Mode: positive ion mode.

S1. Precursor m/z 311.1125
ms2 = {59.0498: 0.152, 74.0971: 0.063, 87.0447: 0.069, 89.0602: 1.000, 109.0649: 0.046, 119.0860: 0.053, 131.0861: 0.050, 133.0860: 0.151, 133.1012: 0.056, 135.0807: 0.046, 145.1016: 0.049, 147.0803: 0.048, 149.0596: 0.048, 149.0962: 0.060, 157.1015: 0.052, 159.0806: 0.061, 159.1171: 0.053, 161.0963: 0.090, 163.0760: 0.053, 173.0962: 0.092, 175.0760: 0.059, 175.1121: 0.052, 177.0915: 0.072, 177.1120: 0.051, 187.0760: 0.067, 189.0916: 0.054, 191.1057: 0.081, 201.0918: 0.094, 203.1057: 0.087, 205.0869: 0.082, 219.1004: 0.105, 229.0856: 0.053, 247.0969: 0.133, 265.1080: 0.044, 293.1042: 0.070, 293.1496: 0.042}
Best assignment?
C15H19O7+; most likely C15H18O7 as [M+H]+. No structure assigned. Observed at 3.2 min.
Fragment ions: 59.0498: C3H7O+; 87.0447: C4H7O2+; 89.0602: C4H9O2+; 109.0649: C7H9O+; 119.0860: C9H11+ (C6H8O7 lost); 131.0861: C10H11+ (C5H8O7 lost); 133.0860: C6H13O3+ (C9H6O4 lost); 133.1012: C10H13+ (C5H6O7 lost); 135.0807: C9H11O+ (C6H8O6 lost); 145.1016: C11H13+ (C4H6O7 lost); 147.0803: C10H11O+ (C5H8O6 lost); 149.0596: C9H9O2+ (C6H10O5 lost); 149.0962: C10H13O+ (C5H6O6 lost); 157.1015: C12H13+ (C3H6O7 lost); 159.0806: C11H11O+ (C4H8O6 lost); 159.1171: C12H15+ (C3H4O7 lost); 161.0963: C11H13O+ (C4H6O6 lost); 163.0760: C10H11O2+ (C5H8O5 lost); 173.0962: C12H13O+ (C3H6O6 lost); 175.0760: C11H11O2+ (C4H8O5 lost); 175.1121: C12H15O+ (C3H4O6 lost); 177.0915: C11H13O2+ (C4H6O5 lost); 187.0760: C12H11O2+ (C3H8O5 lost); 189.0916: C12H13O2+ (C3H6O5 lost); 201.0918: C13H13O2+ (C2H6O5 lost); 205.0869: C12H13O3+ (C3H6O4 lost); 247.0969: C14H15O4+ (CH2O2 + H2O lost); 265.1080: C14H17O5+ (CH2O2 lost)

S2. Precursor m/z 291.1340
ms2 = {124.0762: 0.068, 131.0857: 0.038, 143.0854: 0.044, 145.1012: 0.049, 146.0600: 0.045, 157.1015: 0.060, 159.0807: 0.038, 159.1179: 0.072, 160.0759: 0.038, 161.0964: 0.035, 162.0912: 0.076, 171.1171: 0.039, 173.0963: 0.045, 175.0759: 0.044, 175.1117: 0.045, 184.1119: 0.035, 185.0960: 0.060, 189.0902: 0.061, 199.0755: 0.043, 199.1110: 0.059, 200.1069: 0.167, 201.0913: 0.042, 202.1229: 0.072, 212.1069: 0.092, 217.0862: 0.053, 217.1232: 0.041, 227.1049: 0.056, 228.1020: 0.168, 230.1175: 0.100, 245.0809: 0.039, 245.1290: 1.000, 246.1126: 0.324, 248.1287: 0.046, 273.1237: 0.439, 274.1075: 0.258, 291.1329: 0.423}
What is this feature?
Composition C15H19N2O4+; not identified further. Observed at 3.2 min.
Fragment ions: 124.0762: C7H10NO+ (C8H9NO3 lost); 143.0854: C11H11+ (C4H8N2O4 lost); 145.1012: C11H13+ (C4H6N2O4 lost); 146.0600: C9H8NO+ (C6H11NO3 lost); 157.1015: C12H13+ (C3H6N2O4 lost); 159.1179: C12H15+ (C3H4N2O4 lost); 162.0912: C10H12NO+ (C5H7NO3 lost); 173.0963: C12H13O+ (C3H6N2O3 lost); 175.0759: C11H11O2+ (C4H8N2O2 lost); 175.1117: C12H15O+ (C3H4N2O3 lost); 185.0960: C13H13O+ (C2H6N2O3 lost); 199.0755: C13H11O2+ (C2H8N2O2 lost); 200.1069: C13H14NO+ (C2H5NO3 lost); 201.0913: C13H13O2+ (C2H6N2O2 lost); 202.1229: C13H16NO+ (C2H3NO3 lost); 212.1069: C14H14NO+ (CH5NO3 lost); 217.0862: C13H13O3+ (C2H6N2O lost); 217.1232: C14H17O2+ (CH2N2O2 lost); 228.1020: C14H14NO2+ (CH5NO2 lost); 230.1175: C14H16NO2+ (CH3NO2 lost); 245.1290: C14H17N2O2+ (CH2O2 lost); 246.1126: C14H16NO3+ (CH3NO lost); 248.1287: C14H18NO3+ (HNCO lost); 273.1237: C15H17N2O3+ (H2O lost); 274.1075: C15H16NO4+ (NH3 lost); 291.1329: C15H19N2O4+ precursor

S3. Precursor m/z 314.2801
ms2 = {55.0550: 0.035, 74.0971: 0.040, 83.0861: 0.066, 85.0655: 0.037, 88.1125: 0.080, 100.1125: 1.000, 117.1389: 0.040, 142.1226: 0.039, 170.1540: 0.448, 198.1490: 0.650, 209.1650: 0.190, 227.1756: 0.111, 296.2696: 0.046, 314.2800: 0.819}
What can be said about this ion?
C17H36N3O2+; most likely C17H35N3O2 as [M+H]+. No structure assigned. Observed at 3.3 min.
Fragment ions: 83.0861: C6H11+; 88.1125: C5H14N+; 100.1125: C6H14N+; 170.1540: C10H20NO+ (C7H16N2O lost); 198.1490: C11H20NO2+ (C6H16N2 lost); 227.1756: C12H23N2O2+ (C5H13N lost); 314.2800: C17H36N3O2+ precursor
Ranked candidates for C17H35N3O2 [M+H]+: CCCCCNC(=O)CCCCC(=O)NCCCCCCN (in silico) (20%); not listed (80%)

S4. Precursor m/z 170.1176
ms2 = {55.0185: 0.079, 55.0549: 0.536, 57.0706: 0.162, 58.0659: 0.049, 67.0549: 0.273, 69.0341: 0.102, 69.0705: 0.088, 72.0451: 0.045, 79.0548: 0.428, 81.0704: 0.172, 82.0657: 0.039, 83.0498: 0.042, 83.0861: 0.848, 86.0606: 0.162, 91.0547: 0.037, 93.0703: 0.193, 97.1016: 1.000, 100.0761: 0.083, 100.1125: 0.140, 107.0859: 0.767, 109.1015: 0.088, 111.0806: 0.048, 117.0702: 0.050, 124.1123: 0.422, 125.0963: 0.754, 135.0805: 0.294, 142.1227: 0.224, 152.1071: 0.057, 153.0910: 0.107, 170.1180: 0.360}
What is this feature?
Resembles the [M+H-H2O]+ spectrum of Azelaic acid (O=C(O)CCCCCCCC(=O)O, m/z 171.1016); the precursor differs by +HN -O. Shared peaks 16, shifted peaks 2. That gives C9H16NO2+. The scaffold is a hypothesis. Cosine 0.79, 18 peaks. Observed at 3.3 min.
Fragment ions: 55.0185: C3H3O+ (C6H13NO lost); 55.0549: C4H7+ (C5H9NO2 lost); 58.0659: C3H8N+ (C6H8O2 lost); 67.0549: C5H7+ (C4H9NO2 lost); 69.0341: C4H5O+ (C5H11NO lost); 69.0705: C5H9+ (C4H7NO2 lost); 72.0451: C3H6NO+ (C6H10O lost); 79.0548: C6H7+ (C3H9NO2 lost); 81.0704: C6H9+ (C3H7NO2 lost); 82.0657: C5H8N+ (C4H8O2 lost); 83.0498: C5H7O+ (C4H9NO lost); 83.0861: C6H11+ (C3H5NO2 lost); 86.0606: C4H8NO+ (C5H8O lost); 91.0547: C7H7+ (C2H9NO2 lost); 93.0703: C7H9+ (C2H7NO2 lost); 97.1016: C7H13+ (C2H3NO2 lost); 100.1125: C6H14N+ (C3H2O2 lost); 107.0859: C8H11+ (CH5NO2 lost); 111.0806: C7H11O+ (C2H5NO lost); 124.1123: C8H14N+ (CH2O2 lost); 125.0963: C8H13O+ (CH3NO lost); 135.0805: C9H11O+ (H2O + NH3 lost); 170.1180: C9H16NO2+ precursor

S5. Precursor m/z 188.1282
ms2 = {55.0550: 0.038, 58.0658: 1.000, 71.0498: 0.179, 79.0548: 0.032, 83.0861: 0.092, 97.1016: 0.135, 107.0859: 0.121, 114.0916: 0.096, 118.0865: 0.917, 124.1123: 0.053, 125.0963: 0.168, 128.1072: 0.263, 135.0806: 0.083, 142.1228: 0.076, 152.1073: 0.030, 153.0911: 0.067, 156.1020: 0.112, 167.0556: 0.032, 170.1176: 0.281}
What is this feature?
Composition C9H18NO3+; not identified further. Observed at 3.3 min.
Fragment ions: 58.0658: C3H8N+ (C6H10O3 lost); 71.0498: C4H7O+ (C5H11NO2 lost); 83.0861: C6H11+ (C3H7NO3 lost); 97.1016: C7H13+ (C2H5NO3 lost); 107.0859: C8H11+ (CH7NO3 lost); 114.0916: C6H12NO+ (C3H6O2 lost); 118.0865: C5H12NO2+ (C4H6O lost); 124.1123: C8H14N+ (CH2O2 + H2O lost); 125.0963: C8H13O+ (CH5NO2 lost); 128.1072: C7H14NO+ (C2H4O2 lost); 135.0806: C9H11O+ (2 H2O + NH3 lost); 142.1228: C8H16NO+ (CH2O2 lost); 153.0911: C9H13O2+ (H2O + NH3 lost); 156.1020: C8H14NO2+ (CH4O lost); 170.1176: C9H16NO2+ (H2O lost)

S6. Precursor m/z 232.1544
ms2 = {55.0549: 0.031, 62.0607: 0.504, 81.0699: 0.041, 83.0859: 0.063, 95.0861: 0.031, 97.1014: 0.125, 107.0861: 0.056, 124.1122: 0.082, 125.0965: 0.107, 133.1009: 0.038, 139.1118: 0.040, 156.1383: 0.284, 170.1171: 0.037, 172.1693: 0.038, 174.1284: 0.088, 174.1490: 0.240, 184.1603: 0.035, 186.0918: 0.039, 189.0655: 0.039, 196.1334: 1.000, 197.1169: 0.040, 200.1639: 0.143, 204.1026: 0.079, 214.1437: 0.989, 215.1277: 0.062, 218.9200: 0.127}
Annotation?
Composition C11H22NO4+; not identified further. Observed at 3.3 min.
Fragment ions: 62.0607: C2H8NO+ (C9H14O3 lost); 81.0699: C6H9+ (C5H13NO4 lost); 83.0859: C6H11+ (C5H11NO4 lost); 97.1014: C7H13+ (C4H9NO4 lost); 107.0861: C8H11+ (C3H11NO4 lost); 124.1122: C8H14N+ (C3H8O4 lost); 125.0965: C8H13O+ (C3H9NO3 lost); 156.1383: C9H18NO+ (C2H4O3 lost); 174.1490: C9H20NO2+ (C2H2O2 lost); 196.1334: C11H18NO2+ (2 H2O lost); 214.1437: C11H20NO3+ (H2O lost); 215.1277: C11H19O4+ (NH3 lost)

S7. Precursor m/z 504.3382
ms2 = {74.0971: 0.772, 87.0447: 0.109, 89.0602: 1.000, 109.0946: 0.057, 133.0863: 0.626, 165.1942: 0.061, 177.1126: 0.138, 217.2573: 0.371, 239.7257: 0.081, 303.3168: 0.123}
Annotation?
Composition C22H50NO11+; not identified further. Observed at 3.3 min.
Fragment ions: 87.0447: C4H7O2+; 89.0602: C4H9O2+; 133.0863: C6H13O3+; 177.1126: C8H17O4+

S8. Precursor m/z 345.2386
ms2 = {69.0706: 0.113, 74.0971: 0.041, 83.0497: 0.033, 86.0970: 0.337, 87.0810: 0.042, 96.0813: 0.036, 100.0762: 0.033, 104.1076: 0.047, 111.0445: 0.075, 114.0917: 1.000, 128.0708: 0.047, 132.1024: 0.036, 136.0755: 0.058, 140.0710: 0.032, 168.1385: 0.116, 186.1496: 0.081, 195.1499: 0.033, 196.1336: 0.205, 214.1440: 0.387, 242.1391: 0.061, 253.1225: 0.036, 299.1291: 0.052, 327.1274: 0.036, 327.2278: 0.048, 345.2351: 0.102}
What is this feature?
C17H33N2O5+; most likely C17H32N2O5 as [M+H]+. No structure assigned. Likely class: Fatty Acyls. Observed at 3.4 min.
Fragment ions: 69.0706: C5H9+; 74.0971: C4H12N+; 86.0970: C5H12N+; 87.0810: C5H11O+; 104.1076: C5H14NO+; 111.0445: C6H7O2+; 114.0917: C6H12NO+; 128.0708: C6H10NO2+; 136.0755: C8H10NO+; 168.1385: C10H18NO+ (C7H15NO4 lost); 186.1496: C10H20NO2+ (C7H13NO3 lost); 196.1336: C11H18NO2+ (C6H15NO3 lost); 214.1440: C11H20NO3+ (C6H13NO2 lost); 242.1391: C12H20NO4+ (C5H13NO lost)

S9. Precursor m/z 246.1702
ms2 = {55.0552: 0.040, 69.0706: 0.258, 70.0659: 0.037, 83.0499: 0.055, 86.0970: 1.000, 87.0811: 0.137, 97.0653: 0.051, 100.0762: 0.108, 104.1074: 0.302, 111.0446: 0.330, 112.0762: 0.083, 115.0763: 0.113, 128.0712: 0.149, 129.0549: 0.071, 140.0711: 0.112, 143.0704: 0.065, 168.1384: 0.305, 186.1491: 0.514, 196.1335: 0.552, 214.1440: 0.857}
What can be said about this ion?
Composition C12H24NO4+; not identified further. Observed at 3.4 min.
Fragment ions: 55.0552: C4H7+ (C8H17NO4 lost); 69.0706: C5H9+ (C7H15NO4 lost); 83.0499: C5H7O+ (C7H17NO3 lost); 86.0970: C5H12N+ (C7H12O4 lost); 87.0811: C5H11O+ (C7H13NO3 lost); 97.0653: C6H9O+ (C6H15NO3 lost); 100.0762: C5H10NO+ (C7H14O3 lost); 104.1074: C5H14NO+ (C7H10O3 lost); 111.0446: C6H7O2+ (C6H17NO2 lost); 112.0762: C6H10NO+ (C6H14O3 lost); 115.0763: C6H11O2+ (C6H13NO2 lost); 128.0712: C6H10NO2+ (C6H14O2 lost); 129.0549: C6H9O3+ (C6H15NO lost); 143.0704: C7H11O3+ (C5H13NO lost); 168.1384: C10H18NO+ (C2H6O3 lost); 186.1491: C10H20NO2+ (C2H4O2 lost); 196.1335: C11H18NO2+ (CH6O2 lost); 214.1440: C11H20NO3+ (CH4O lost)

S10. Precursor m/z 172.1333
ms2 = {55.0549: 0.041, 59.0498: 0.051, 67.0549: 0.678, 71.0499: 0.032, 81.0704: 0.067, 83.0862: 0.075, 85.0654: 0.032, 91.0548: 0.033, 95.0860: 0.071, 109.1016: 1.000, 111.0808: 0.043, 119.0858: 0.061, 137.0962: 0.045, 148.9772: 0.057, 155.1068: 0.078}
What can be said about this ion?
Composition C9H18NO2+; not identified further. Observed at 3.4 min.
Fragment ions: 55.0549: C4H7+ (C5H11NO2 lost); 59.0498: C3H7O+ (C6H11NO lost); 67.0549: C5H7+ (C4H11NO2 lost); 81.0704: C6H9+ (C3H9NO2 lost); 83.0862: C6H11+ (C3H7NO2 lost); 95.0860: C7H11+ (C2H7NO2 lost); 109.1016: C8H13+ (CH5NO2 lost); 111.0808: C7H11O+ (C2H7NO lost); 119.0858: C9H11+ (2 H2O + NH3 lost); 137.0962: C9H13O+ (H2O + NH3 lost); 155.1068: C9H15O2+ (NH3 lost)

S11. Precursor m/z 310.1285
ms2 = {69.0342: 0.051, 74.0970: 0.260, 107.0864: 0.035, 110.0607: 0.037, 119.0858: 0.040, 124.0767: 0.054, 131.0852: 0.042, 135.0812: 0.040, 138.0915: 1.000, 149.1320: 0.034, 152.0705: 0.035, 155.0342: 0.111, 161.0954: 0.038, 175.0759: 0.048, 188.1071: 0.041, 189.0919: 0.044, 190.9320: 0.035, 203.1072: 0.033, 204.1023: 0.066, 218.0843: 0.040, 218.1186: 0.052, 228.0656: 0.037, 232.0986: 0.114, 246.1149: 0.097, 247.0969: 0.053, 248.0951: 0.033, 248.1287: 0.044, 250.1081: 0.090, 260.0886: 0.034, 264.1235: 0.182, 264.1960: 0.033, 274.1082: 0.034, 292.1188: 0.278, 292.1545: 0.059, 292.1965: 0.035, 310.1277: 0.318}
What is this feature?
Composition C15H20NO6+; not identified further. Observed at 3.4 min.
Fragment ions: 69.0342: C4H5O+; 74.0970: C4H12N+; 124.0767: C7H10NO+ (C8H10O5 lost); 131.0852: C10H11+ (C5H9NO6 lost); 135.0812: C9H11O+ (C6H9NO5 lost); 138.0915: C8H12NO+ (C7H8O5 lost); 155.0342: C7H7O4+ (C8H13NO2 lost); 175.0759: C11H11O2+ (C4H9NO4 lost); 188.1071: C12H14NO+ (C3H6O5 lost); 189.0919: C12H13O2+ (C3H7NO4 lost); 204.1023: C12H14NO2+ (C3H6O4 lost); 218.1186: C13H16NO2+ (C2H4O4 lost); 232.0986: C13H14NO3+ (C2H6O3 lost); 247.0969: C14H15O4+ (CH5NO2 lost); 248.1287: C14H18NO3+ (CH2O3 lost); 250.1081: C13H16NO4+ (C2H4O2 lost); 264.1235: C14H18NO4+ (CH2O2 lost); 292.1188: C15H18NO5+ (H2O lost); 310.1277: C15H20NO6+ precursor

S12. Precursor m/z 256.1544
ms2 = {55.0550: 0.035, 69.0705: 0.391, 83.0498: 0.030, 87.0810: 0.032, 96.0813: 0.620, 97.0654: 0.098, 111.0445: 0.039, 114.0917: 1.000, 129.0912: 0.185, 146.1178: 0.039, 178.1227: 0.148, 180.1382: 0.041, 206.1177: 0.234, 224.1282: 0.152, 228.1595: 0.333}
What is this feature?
Composition C13H22NO4+; not identified further. Likely class: Fatty Acyls. Observed at 3.4 min.
Fragment ions: 69.0705: C5H9+ (C8H13NO4 lost); 96.0813: C6H10N+ (C7H12O4 lost); 97.0654: C6H9O+ (C7H13NO3 lost); 114.0917: C6H12NO+ (C7H10O3 lost); 129.0912: C7H13O2+ (C6H9NO2 lost); 178.1227: C11H16NO+ (C2H6O3 lost); 180.1382: C11H18NO+ (C2H4O3 lost); 206.1177: C12H16NO2+ (CH6O2 lost); 224.1282: C12H18NO3+ (CH4O lost); 228.1595: C12H22NO3+ (CO lost)

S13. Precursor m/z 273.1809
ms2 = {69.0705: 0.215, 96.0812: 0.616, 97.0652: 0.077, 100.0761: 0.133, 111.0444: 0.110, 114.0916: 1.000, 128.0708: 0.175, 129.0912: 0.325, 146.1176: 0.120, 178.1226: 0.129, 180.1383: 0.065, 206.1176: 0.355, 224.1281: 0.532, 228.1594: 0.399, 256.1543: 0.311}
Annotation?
C13H25N2O4+; most likely C13H24N2O4 as [M+H]+. No structure assigned. Observed at 3.4 min.
Fragment ions: 69.0705: C5H9+; 96.0812: C6H10N+ (C7H15NO4 lost); 97.0652: C6H9O+ (C7H16N2O3 lost); 100.0761: C5H10NO+ (C8H15NO3 lost); 111.0444: C6H7O2+ (C7H18N2O2 lost); 114.0916: C6H12NO+ (C7H13NO3 lost); 128.0708: C6H10NO2+ (C7H15NO2 lost); 129.0912: C7H13O2+ (C6H12N2O2 lost); 146.1176: C7H16NO2+ (C6H9NO2 lost); 178.1226: C11H16NO+ (C2H9NO3 lost); 180.1383: C11H18NO+ (C2H7NO3 lost); 206.1176: C12H16NO2+ (CH9NO2 lost); 224.1281: C12H18NO3+ (CH7NO lost); 228.1594: C12H22NO3+ (CH3NO lost); 256.1543: C13H22NO4+ (NH3 lost)
Ranked candidates for C13H24N2O4 [M+H]+: COC(=O)CCCCCNC(=O)CCCCC(N)=O (in silico) (19%); not listed (81%)

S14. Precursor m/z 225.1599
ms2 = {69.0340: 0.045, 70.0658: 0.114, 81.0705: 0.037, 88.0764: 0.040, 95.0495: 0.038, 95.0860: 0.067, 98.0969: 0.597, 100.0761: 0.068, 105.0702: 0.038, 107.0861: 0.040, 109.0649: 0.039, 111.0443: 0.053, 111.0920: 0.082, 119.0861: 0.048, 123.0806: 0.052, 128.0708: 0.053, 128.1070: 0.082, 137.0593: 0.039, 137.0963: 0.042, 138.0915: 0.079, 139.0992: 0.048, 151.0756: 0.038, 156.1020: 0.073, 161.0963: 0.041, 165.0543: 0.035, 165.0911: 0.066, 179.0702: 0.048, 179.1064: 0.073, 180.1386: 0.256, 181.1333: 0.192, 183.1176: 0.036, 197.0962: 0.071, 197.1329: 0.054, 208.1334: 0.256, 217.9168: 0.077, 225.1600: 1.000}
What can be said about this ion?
Tentative composition C12H21N2O2+. Observed at 3.6 min.
Fragment ions: 69.0340: C4H5O+ (C8H16N2O lost); 70.0658: C4H8N+ (C8H13NO2 lost); 81.0705: C6H9+ (C6H12N2O2 lost); 88.0764: C4H10NO+ (C8H11NO lost); 95.0495: C6H7O+ (C6H14N2O lost); 95.0860: C7H11+ (C5H10N2O2 lost); 98.0969: C6H12N+ (C6H9NO2 lost); 100.0761: C5H10NO+ (C7H11NO lost); 105.0702: C8H9+ (C4H12N2O2 lost); 107.0861: C8H11+ (C4H10N2O2 lost); 109.0649: C7H9O+ (C5H12N2O lost); 111.0443: C6H7O2+ (C6H14N2 lost); 111.0920: C6H11N2+ (C6H10O2 lost); 119.0861: C9H11+ (C3H10N2O2 lost); 123.0806: C8H11O+ (C4H10N2O lost); 128.0708: C6H10NO2+ (C6H11N lost); 128.1070: C7H14NO+ (C5H7NO lost); 137.0593: C8H9O2+ (C4H12N2 lost); 137.0963: C9H13O+ (C3H8N2O lost); 138.0915: C8H12NO+ (C4H9NO lost); 151.0756: C9H11O2+ (C3H10N2 lost); 156.1020: C8H14NO2+ (C4H7N lost); 161.0963: C11H13O+ (CH8N2O lost); 165.0911: C10H13O2+ (C2H8N2 lost); 179.1064: C11H15O2+ (CH6N2 lost); 180.1386: C11H18NO+ (CH3NO lost); 181.1333: C10H17N2O+ (C2H4O lost); 208.1334: C12H18NO2+ (NH3 lost); 225.1600: C12H21N2O2+ precursor

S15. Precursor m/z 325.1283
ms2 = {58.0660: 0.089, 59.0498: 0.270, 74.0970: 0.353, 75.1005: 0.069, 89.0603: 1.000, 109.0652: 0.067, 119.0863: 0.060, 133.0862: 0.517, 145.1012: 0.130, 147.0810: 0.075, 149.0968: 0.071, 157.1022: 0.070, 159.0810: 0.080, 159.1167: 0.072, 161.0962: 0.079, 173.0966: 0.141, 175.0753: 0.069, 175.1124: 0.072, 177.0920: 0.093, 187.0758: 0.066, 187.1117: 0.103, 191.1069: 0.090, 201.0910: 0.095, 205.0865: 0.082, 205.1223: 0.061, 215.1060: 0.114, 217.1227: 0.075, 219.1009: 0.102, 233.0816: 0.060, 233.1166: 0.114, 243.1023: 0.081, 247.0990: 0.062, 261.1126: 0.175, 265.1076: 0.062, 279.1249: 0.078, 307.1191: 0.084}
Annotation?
C16H21O7+; most likely C16H20O7 as [M+H]+. No structure assigned. Observed at 3.8 min.
Fragment ions: 59.0498: C3H7O+; 89.0603: C4H9O2+; 109.0652: C7H9O+; 119.0863: C9H11+; 133.0862: C6H13O3+ (C10H8O4 lost); 145.1012: C11H13+ (C5H8O7 lost); 147.0810: C10H11O+ (C6H10O6 lost); 149.0968: C10H13O+ (C6H8O6 lost); 157.1022: C12H13+ (C4H8O7 lost); 159.0810: C11H11O+ (C5H10O6 lost); 159.1167: C12H15+ (C4H6O7 lost); 161.0962: C11H13O+ (C5H8O6 lost); 173.0966: C12H13O+ (C4H8O6 lost); 175.0753: C11H11O2+ (C5H10O5 lost); 175.1124: C12H15O+ (C4H6O6 lost); 177.0920: C11H13O2+ (C5H8O5 lost); 187.0758: C12H11O2+ (C4H10O5 lost); 187.1117: C13H15O+ (C3H6O6 lost); 191.1069: C12H15O2+ (C4H6O5 lost); 201.0910: C13H13O2+ (C3H8O5 lost); 205.0865: C12H13O3+ (C4H8O4 lost); 205.1223: C13H17O2+ (C3H4O5 lost); 217.1227: C14H17O2+ (C2H4O5 lost); 233.0816: C13H13O4+ (C3H8O3 lost); 243.1023: C15H15O3+ (CH6O4 lost); 261.1126: C15H17O4+ (CH2O2 + H2O lost); 265.1076: C14H17O5+ (C2H4O2 lost); 307.1191: C16H19O6+ (H2O lost)
Ranked candidates for C16H20O7 [M+H]+: CC(C)(O)C1C2C(=O)OC1C1(C)OC(=O)C34OC3CC2(O)C14C (10%); not listed (90%)

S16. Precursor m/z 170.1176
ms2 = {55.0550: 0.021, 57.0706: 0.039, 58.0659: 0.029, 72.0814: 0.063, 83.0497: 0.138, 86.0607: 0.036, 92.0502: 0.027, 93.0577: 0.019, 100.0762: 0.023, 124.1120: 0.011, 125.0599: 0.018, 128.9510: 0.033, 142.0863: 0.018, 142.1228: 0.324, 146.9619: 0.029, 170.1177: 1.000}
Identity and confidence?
Composition C9H16NO2+; not identified further. Observed at 3.8 min.
Fragment ions: 55.0550: C4H7+ (C5H9NO2 lost); 57.0706: C4H9+ (C5H7NO2 lost); 58.0659: C3H8N+ (C6H8O2 lost); 72.0814: C4H10N+ (C5H6O2 lost); 83.0497: C5H7O+ (C4H9NO lost); 86.0607: C4H8NO+ (C5H8O lost); 92.0502: C6H6N+ (C3H10O2 lost); 100.0762: C5H10NO+ (C4H6O lost); 125.0599: C7H9O2+ (C2H7N lost); 142.0863: C7H12NO2+ (C2H4 lost); 142.1228: C8H16NO+ (CO lost); 170.1177: C9H16NO2+ precursor

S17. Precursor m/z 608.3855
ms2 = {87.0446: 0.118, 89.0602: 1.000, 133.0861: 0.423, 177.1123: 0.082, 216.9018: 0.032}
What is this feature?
[M+NH4]+ of C26H54O14: HO-PEG13-OH, OCCOCCOCCOCCOCCOCCOCCOCCOCCOCCOCCOCCOCCO. Likely class: Organooxygen compounds. Observed at 3.9 min.
Fragment ions: 87.0446: C4H7O2+; 89.0602: C4H9O2+ (*CCOCCO); 133.0861: C6H13O3+ (*CCOCCOCCO); 177.1123: C8H17O4+ (*CCOCCOCCOCCO)
Ranked candidates for C26H54O14 [M+NH4]+: HO-PEG13-OH, OCCOCCOCCOCCOCCOCCOCCOCCOCCOCCOCCOCCOCCO (97%); not listed (3%)

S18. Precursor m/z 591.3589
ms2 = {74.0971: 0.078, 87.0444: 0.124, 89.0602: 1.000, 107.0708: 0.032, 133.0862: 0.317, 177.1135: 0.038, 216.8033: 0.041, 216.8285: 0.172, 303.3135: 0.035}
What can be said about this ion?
[M+H]+ of C26H54O14: HO-PEG13-OH, OCCOCCOCCOCCOCCOCCOCCOCCOCCOCCOCCOCCOCCO. Observed at 3.9 min.
Fragment ions: 87.0444: C4H7O2+; 89.0602: C4H9O2+ (*CCOCCO); 133.0862: C6H13O3+ (*CCOCCOCCO)
Ranked candidates for C26H54O14 [M+H]+: HO-PEG13-OH, OCCOCCOCCOCCOCCOCCOCCOCCOCCOCCOCCOCCOCCO (94%); not listed (6%)

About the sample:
Source given for the study: environmental samples
Instrument: Q Exactive HF
Preparation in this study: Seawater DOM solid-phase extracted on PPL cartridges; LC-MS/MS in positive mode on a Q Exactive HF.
Sample: extract: PPL solid-phase extraction; method: LC-MS/MS positive mode, Q Exactive HF; setting: ocean cast 12; material: seawater dissolved organic matter
Title: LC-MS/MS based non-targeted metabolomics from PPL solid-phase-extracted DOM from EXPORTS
Tags: DOM, LC-MS/MS
